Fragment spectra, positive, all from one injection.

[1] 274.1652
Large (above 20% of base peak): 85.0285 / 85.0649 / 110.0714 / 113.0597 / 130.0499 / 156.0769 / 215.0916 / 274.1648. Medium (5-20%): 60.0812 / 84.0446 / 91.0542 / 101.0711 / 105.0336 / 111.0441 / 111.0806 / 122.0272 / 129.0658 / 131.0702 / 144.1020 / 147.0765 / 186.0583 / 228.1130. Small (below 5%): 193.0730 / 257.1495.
Lipid: CAR 6:1;O (C13H23NO5, [M+H]+). The places of the oxygens and of any double bond are not determined. Eluted at 66 s.
Peaks:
274.1648 C13H24NO5+ precursor
215.0916 C10H15O5+
144.1020 C7H14NO2+
131.0702 C6H11O3+
130.0499 C5H8NO3+
113.0597 C6H9O2+
111.0806 C7H11O+
111.0441 C6H7O2+
105.0336 C7H5O+
91.0542 C7H7+
85.0649 C5H9O+
85.0285 C4H5O2+
84.0446 C4H6NO+
60.0812 C3H10N+

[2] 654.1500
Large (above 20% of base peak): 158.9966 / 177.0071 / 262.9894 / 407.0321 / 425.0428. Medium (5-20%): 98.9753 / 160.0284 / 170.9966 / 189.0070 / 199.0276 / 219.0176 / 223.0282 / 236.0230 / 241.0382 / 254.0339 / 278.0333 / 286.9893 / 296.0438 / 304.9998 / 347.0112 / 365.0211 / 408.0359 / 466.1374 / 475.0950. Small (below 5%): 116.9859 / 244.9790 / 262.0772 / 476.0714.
No annotation. Eluted at 66 s.

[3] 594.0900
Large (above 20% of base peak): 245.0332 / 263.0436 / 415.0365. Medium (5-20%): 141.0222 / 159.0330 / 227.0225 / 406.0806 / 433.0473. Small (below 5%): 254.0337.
No confident match or formula. Eluted at 66 s.

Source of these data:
Organism: Homo sapiens
Acquired on: Q Exactive
Extract: methanol
Material: urine
Clinical group: healthy
Method: C18 positive ESI, Q Exactive
Title: Amerindians UrbanizationGradient
Keywords: feces, urine, skin, urban
MassIVE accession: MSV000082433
